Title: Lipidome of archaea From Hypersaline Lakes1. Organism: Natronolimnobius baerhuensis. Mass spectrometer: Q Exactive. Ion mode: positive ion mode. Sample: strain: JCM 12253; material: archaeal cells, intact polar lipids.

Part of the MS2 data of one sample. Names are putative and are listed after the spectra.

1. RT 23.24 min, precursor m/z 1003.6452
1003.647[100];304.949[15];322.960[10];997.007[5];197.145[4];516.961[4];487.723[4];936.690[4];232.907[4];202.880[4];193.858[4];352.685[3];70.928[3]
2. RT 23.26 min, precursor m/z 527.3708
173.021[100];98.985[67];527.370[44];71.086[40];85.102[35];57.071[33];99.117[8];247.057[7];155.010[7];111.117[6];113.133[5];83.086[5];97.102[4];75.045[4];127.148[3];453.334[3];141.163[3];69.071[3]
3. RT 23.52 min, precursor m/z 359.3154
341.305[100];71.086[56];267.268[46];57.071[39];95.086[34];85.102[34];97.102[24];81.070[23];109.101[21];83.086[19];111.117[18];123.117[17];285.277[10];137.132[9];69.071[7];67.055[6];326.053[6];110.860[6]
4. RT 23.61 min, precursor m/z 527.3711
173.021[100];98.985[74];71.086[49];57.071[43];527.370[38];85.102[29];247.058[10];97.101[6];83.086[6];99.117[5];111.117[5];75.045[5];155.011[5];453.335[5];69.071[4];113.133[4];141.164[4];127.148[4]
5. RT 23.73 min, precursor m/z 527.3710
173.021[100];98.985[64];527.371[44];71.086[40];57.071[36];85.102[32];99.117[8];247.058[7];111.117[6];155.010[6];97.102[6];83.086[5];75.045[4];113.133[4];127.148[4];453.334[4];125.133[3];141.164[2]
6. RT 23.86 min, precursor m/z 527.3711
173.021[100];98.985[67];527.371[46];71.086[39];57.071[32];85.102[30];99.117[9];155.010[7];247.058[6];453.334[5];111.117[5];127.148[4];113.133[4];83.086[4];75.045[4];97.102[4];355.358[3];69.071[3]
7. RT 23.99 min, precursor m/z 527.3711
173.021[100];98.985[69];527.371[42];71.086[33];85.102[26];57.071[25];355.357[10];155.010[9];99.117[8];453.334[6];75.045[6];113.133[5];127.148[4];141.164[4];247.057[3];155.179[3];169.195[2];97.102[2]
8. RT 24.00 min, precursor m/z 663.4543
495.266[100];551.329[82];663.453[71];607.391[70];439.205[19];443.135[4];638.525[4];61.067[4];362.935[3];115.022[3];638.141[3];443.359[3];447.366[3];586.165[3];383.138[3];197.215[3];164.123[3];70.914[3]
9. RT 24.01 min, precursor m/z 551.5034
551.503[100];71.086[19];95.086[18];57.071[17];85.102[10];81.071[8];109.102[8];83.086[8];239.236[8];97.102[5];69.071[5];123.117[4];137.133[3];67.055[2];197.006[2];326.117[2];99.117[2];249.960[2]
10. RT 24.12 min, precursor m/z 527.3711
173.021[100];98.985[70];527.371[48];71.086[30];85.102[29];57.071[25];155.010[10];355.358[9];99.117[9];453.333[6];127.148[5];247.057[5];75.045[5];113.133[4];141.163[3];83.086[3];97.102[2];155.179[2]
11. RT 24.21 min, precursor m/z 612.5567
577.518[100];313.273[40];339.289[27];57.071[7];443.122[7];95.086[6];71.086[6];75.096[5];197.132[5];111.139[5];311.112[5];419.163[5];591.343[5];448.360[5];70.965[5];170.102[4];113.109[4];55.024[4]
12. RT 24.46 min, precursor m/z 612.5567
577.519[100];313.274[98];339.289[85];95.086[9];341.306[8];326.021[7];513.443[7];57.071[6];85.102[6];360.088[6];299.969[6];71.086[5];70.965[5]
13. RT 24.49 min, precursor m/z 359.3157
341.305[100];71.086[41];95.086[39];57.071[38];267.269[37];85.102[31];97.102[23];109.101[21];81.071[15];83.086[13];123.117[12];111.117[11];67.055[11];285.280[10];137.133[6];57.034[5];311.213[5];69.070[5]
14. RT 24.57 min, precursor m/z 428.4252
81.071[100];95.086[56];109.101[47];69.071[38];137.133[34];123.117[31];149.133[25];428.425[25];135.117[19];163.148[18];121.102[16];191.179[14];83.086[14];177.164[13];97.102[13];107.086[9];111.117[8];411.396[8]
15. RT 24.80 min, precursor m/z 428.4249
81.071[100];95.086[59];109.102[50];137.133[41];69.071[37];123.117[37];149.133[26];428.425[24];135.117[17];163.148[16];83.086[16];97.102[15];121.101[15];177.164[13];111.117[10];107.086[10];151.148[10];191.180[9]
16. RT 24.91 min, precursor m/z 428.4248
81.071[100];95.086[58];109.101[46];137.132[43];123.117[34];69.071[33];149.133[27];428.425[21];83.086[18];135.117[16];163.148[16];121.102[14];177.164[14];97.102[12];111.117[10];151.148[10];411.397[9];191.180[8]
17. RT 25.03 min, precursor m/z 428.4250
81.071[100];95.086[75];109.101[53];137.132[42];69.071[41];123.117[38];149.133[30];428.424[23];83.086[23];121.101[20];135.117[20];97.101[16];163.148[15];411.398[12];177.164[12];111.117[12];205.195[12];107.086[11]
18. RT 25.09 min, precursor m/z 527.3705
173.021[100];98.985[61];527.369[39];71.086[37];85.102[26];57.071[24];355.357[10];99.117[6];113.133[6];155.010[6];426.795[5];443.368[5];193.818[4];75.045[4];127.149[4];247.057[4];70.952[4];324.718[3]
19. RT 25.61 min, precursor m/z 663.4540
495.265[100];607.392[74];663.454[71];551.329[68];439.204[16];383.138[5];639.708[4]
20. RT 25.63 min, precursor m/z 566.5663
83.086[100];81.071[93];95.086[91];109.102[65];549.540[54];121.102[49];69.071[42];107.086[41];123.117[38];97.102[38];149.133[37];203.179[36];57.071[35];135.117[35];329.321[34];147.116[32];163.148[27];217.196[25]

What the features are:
1 (1003.6452): Unknown.
2 (527.3708): Composition C26H56O8P+; not identified further.
Annotated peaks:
527.370 C26H56O8P+ (precursor)
173.021 C3H10O6P+
155.010 C3H8O5P+
113.133 C8H17+
111.117 C8H15+
99.117 C7H15+
98.985 H4O4P+
97.102 C7H13+
85.102 C6H13+
83.086 C6H11+
71.086 C5H11+
57.071 C4H9+
3 (359.3154): [M+H]+ of MG 18:0, C21H42O4; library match, given at the level the spectrum supports.
Annotated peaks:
137.132 C10H17+
123.117 C9H15+
111.117 C8H15+
109.101 C8H13+
97.102 C7H13+
95.086 C7H11+
85.102 C6H13+
83.086 C6H11+
81.070 C6H9+
71.086 C5H11+
69.071 C5H9+
67.055 C5H7+
57.071 C4H9+
4 (527.3711): C26H56O8P+; most likely C26H55O8P as [M+H]+. No structure assigned. Confidence 0.99.
Annotated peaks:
527.370 C26H56O8P+ (precursor)
453.335 C23H50O6P+
173.021 C3H10O6P+
155.011 C3H8O5P+
113.133 C8H17+
111.117 C8H15+
99.117 C7H15+
98.985 H4O4P+
97.101 C7H13+
85.102 C6H13+
83.086 C6H11+
75.045 C3H7O2+
71.086 C5H11+
69.071 C5H9+
57.071 C4H9+
5 (527.3710): C26H56O8P+; most likely C26H55O8P as [M+H]+. No structure assigned. Confidence 0.99.
Annotated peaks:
527.371 C26H56O8P+ (precursor)
173.021 C3H10O6P+
155.010 C3H8O5P+
127.148 C9H19+
113.133 C8H17+
111.117 C8H15+
99.117 C7H15+
98.985 H4O4P+
97.102 C7H13+
85.102 C6H13+
83.086 C6H11+
75.045 C3H7O2+
71.086 C5H11+
57.071 C4H9+
6 (527.3711): C26H56O8P+; most likely C26H55O8P as [M+H]+. No structure assigned.
Annotated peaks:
527.371 C26H56O8P+ (precursor)
173.021 C3H10O6P+
155.010 C3H8O5P+
127.148 C9H19+
113.133 C8H17+
111.117 C8H15+
99.117 C7H15+
98.985 H4O4P+
85.102 C6H13+
83.086 C6H11+
71.086 C5H11+
57.071 C4H9+
7 (527.3711): C26H56O8P+; most likely C26H55O8P as [M+H]+. No structure assigned.
Annotated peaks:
527.371 C26H56O8P+ (precursor)
173.021 C3H10O6P+
155.010 C3H8O5P+
113.133 C8H17+
99.117 C7H15+
98.985 H4O4P+
85.102 C6H13+
75.045 C3H7O2+
71.086 C5H11+
57.071 C4H9+
8 (663.4543): Tris(2,4-di-tert-butylphenyl)phosphate, C42H63O4P, [M+H]+, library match (level 2). SMILES CC(C)(C)c1ccc(OP(=O)(Oc2ccc(C(C)(C)C)cc2C(C)(C)C)Oc2ccc(C(C)(C)C)cc2C(C)(C)C)c(C(C)(C)C)c1.
Annotated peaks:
663.453 C42H64O4P+ (precursor)
551.329 C34H48O4P+
439.205 C26H32O4P+
9 (551.5034): Composition C35H67O4+; not identified further.
Annotated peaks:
551.503 C35H67O4+ (precursor)
137.133 C10H17+
123.117 C9H15+
109.102 C8H13+
99.117 C7H15+
97.102 C7H13+
95.086 C7H11+
85.102 C6H13+
83.086 C6H11+
81.071 C6H9+
71.086 C5H11+
69.071 C5H9+
67.055 C5H7+
57.071 C4H9+
10 (527.3711): C26H56O8P+; most likely C26H55O8P as [M+H]+. No structure assigned.
Annotated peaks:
527.371 C26H56O8P+ (precursor)
355.358 C23H47O2+
173.021 C3H10O6P+
155.010 C3H8O5P+
127.148 C9H19+
113.133 C8H17+
99.117 C7H15+
98.985 H4O4P+
85.102 C6H13+
75.045 C3H7O2+
71.086 C5H11+
57.071 C4H9+
11 (612.5567): Fragments are those of a diacylglycerol. Mass fits DG 16:0_18:1, C37H70O5, as [M+NH4]+. Chain lengths come from the fragments; sn-positions and double-bond positions are open.
Annotated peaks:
197.132 C15H17+
95.086 C7H11+
71.086 C5H11+
57.071 C4H9+
12 (612.5567): Level 3: DG 16:0_18:1 | C37H70O5 | [M+NH4]+.
Annotated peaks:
341.306 C21H41O3+
313.274 C19H37O3+
95.086 C7H11+
85.102 C6H13+
71.086 C5H11+
57.071 C4H9+
13 (359.3157): Lipid MG 18:0 (C21H42O4, [M+H]+), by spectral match.
Annotated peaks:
285.280 C18H37O2+
267.269 C18H35O+
137.133 C10H17+
123.117 C9H15+
111.117 C8H15+
109.101 C8H13+
97.102 C7H13+
95.086 C7H11+
85.102 C6H13+
83.086 C6H11+
81.071 C6H9+
71.086 C5H11+
69.070 C5H9+
67.055 C5H7+
57.071 C4H9+
57.034 C3H5O+
14 (428.4252): Composition C30H54N+; not identified further. Confidence 0.99.
Annotated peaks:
428.425 C30H54N+ (precursor)
177.164 C13H21+
163.148 C12H19+
149.133 C11H17+
137.133 C10H17+
135.117 C10H15+
123.117 C9H15+
121.102 C9H13+
111.117 C8H15+
109.101 C8H13+
107.086 C8H11+
97.102 C7H13+
95.086 C7H11+
83.086 C6H11+
81.071 C6H9+
69.071 C5H9+
15 (428.4249): Composition C30H54N+; not identified further. Confidence 0.99.
Annotated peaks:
428.425 C30H54N+ (precursor)
191.180 C14H23+
177.164 C13H21+
163.148 C12H19+
151.148 C11H19+
149.133 C11H17+
137.133 C10H17+
135.117 C10H15+
123.117 C9H15+
121.101 C9H13+
111.117 C8H15+
109.102 C8H13+
107.086 C8H11+
97.102 C7H13+
95.086 C7H11+
83.086 C6H11+
81.071 C6H9+
69.071 C5H9+
16 (428.4248): Composition C30H54N+; not identified further.
Annotated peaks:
428.425 C30H54N+ (precursor)
191.180 C14H23+
177.164 C13H21+
163.148 C12H19+
151.148 C11H19+
149.133 C11H17+
137.132 C10H17+
135.117 C10H15+
123.117 C9H15+
121.102 C9H13+
111.117 C8H15+
109.101 C8H13+
97.102 C7H13+
95.086 C7H11+
83.086 C6H11+
81.071 C6H9+
69.071 C5H9+
17 (428.4250): Composition C30H54N+; not identified further. Confidence 0.99.
Annotated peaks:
428.424 C30H54N+ (precursor)
205.195 C15H25+
177.164 C13H21+
163.148 C12H19+
149.133 C11H17+
137.132 C10H17+
135.117 C10H15+
123.117 C9H15+
121.101 C9H13+
111.117 C8H15+
109.101 C8H13+
107.086 C8H11+
97.101 C7H13+
95.086 C7H11+
83.086 C6H11+
81.071 C6H9+
69.071 C5H9+
18 (527.3705): C26H56O8P+; most likely C26H55O8P as [M+H]+. No structure assigned.
Annotated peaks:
527.369 C26H56O8P+ (precursor)
173.021 C3H10O6P+
155.010 C3H8O5P+
113.133 C8H17+
99.117 C7H15+
98.985 H4O4P+
85.102 C6H13+
71.086 C5H11+
57.071 C4H9+
19 (663.4540): Tris(2,4-di-tert-butylphenyl)phosphate, C42H63O4P, [M+H]+, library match (level 2). SMILES CC(C)(C)c1ccc(OP(=O)(Oc2ccc(C(C)(C)C)cc2C(C)(C)C)Oc2ccc(C(C)(C)C)cc2C(C)(C)C)c(C(C)(C)C)c1.
Annotated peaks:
663.454 C42H64O4P+ (precursor)
607.392 C38H56O4P+
551.329 C34H48O4P+
439.204 C26H32O4P+
20 (566.5663): Precursor ion composition C40H72N+; no structure assigned.
Annotated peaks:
549.540 C40H69+
329.321 C24H41+
217.196 C16H25+
203.179 C15H23+
163.148 C12H19+
149.133 C11H17+
147.116 C11H15+
135.117 C10H15+
123.117 C9H15+
121.102 C9H13+
109.102 C8H13+
107.086 C8H11+
97.102 C7H13+
95.086 C7H11+
83.086 C6H11+
81.071 C6H9+
69.071 C5H9+
57.071 C4H9+
